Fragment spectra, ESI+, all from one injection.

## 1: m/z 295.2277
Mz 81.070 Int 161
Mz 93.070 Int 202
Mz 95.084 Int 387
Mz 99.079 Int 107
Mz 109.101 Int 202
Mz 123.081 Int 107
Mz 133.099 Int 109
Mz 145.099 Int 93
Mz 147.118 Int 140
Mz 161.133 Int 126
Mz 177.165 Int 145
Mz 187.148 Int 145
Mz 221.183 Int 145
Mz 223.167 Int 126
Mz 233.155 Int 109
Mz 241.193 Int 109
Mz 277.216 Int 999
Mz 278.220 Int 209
Ion formula C18H31O3+; adduct and structure open. Eluted at 361 s.
Peak formulas, by exact mass: 277.216 = C18H29O2+; 241.193 = C18H25+; 161.133 = C12H17+; 109.101 = C8H13+; 95.084 = C7H11+; 93.070 = C7H9+; 81.070 = C6H9+

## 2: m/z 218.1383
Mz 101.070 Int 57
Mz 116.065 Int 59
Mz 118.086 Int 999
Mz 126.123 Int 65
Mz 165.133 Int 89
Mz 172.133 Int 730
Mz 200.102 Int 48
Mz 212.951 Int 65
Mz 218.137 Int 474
Ion formula C10H20NO4+; adduct and structure open. Eluted at 189 s.
Peak formulas, by exact mass: 218.137 = C10H20NO4+ precursor; 172.133 = C9H18NO2+; 118.086 = C5H12NO2+

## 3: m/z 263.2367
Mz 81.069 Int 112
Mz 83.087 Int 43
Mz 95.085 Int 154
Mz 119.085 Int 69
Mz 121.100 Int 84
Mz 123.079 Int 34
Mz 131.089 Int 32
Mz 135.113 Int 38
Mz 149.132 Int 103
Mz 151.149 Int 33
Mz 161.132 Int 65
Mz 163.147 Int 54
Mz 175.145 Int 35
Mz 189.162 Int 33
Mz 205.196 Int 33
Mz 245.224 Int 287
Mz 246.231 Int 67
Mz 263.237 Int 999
Ion formula C18H31O+; adduct and structure open. Eluted at 439 s.
Peak formulas, by exact mass: 263.237 = C18H31O+ precursor; 245.224 = C18H29+; 189.162 = C14H21+; 163.147 = C12H19+; 161.132 = C12H17+; 149.132 = C11H17+; 121.100 = C9H13+; 119.085 = C9H11+; 95.085 = C7H11+; 81.069 = C6H9+

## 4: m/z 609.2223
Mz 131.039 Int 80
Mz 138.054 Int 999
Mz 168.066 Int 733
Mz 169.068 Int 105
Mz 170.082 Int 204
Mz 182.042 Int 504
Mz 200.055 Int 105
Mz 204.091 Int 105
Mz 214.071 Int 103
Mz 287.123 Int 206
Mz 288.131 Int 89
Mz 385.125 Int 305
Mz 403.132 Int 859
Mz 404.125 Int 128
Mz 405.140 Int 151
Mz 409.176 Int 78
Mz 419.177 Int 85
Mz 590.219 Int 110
C33H35F2N2O5S+ fits the precursor and fragments; [M+H]+ of C33H34F2N2O5S. Structure not assigned. Eluted at 37 s.
Peak formulas, by exact mass: 590.219 = C33H35FN2O5S+•; 404.125 = C25H20F2NS+; 182.042 = C9H9FNS+; 170.082 = C5H13FNO4+; 138.054 = C7H8NO2+

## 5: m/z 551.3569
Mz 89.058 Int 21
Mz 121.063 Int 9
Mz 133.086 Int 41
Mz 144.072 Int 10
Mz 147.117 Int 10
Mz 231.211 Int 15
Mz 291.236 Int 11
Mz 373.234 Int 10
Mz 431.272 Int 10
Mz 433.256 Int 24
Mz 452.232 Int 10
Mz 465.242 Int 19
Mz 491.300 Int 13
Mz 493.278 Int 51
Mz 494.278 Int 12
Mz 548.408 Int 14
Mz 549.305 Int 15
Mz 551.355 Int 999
C29H52NaO8+; most likely C29H52O8 as [M+Na]+. No structure assigned. This ion alone may not settle the call. Eluted at 386 s.
Peak formulas, by exact mass: 551.355 = C29H52NaO8+ precursor; 493.278 = C25H42NaO8+; 465.242 = C23H38NaO8+; 433.256 = C23H38NaO6+; 373.234 = C21H34NaO4+; 231.211 = C17H27+; 147.117 = C11H15+; 121.063 = C6H10NaO+

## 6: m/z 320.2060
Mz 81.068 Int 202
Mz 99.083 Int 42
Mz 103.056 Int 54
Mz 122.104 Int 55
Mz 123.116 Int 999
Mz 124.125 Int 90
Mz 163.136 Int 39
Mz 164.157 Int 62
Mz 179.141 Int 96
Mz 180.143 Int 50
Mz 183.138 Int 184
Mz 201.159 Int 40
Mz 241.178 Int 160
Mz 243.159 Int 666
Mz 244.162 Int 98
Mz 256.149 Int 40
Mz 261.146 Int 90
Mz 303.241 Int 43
C15H30NO6+; most likely C15H26O6 as [M+NH4]+. No structure assigned. Eluted at 302 s.
Peak formulas, by exact mass: 243.159 = C13H23O4+; 241.178 = C14H25O3+; 183.138 = C11H19O2+; 179.141 = C12H19O+; 123.116 = C9H15+

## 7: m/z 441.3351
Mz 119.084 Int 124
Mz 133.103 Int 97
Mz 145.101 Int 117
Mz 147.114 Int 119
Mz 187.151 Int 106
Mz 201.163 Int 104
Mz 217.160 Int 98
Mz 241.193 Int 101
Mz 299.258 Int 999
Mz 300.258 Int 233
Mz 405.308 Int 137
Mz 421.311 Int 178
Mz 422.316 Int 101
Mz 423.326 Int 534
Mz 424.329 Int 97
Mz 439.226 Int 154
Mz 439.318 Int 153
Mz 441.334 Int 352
Ion formula C29H45O3+; adduct and structure open. Eluted at 326 s.
Peak formulas, by exact mass: 441.334 = C29H45O3+ precursor; 423.326 = C29H43O2+; 422.316 = C29H42O2+•; 299.258 = C18H35O3+; 241.193 = C18H25+; 201.163 = C15H21+; 145.101 = C11H13+; 119.084 = C9H11+

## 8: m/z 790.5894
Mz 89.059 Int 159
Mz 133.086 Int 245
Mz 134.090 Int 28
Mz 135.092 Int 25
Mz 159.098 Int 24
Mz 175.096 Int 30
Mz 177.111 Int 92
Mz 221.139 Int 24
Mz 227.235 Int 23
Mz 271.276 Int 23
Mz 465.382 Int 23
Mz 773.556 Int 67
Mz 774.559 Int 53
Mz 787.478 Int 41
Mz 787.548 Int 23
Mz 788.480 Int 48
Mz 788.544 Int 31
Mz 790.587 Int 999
Ion formula C39H84NO14+; adduct and structure open. Eluted at 411 s.
Peak formulas, by exact mass: 790.587 = C39H84NO14+ precursor; 774.559 = C38H80NO14+; 773.556 = C39H81O14+; 227.235 = C15H31O+; 177.111 = C8H17O4+; 175.096 = C8H15O4+; 133.086 = C6H13O3+; 89.059 = C4H9O2+

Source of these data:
Organism: Homo sapiens
MS platform: maXis
Study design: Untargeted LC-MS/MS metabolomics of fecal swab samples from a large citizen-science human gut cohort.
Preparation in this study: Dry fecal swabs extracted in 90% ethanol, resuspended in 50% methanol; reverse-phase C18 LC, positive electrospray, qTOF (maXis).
Clinical group: healthy
Extract: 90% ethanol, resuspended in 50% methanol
Material: feces
Project: AmericanGut3K dataset
Tags: Fecal
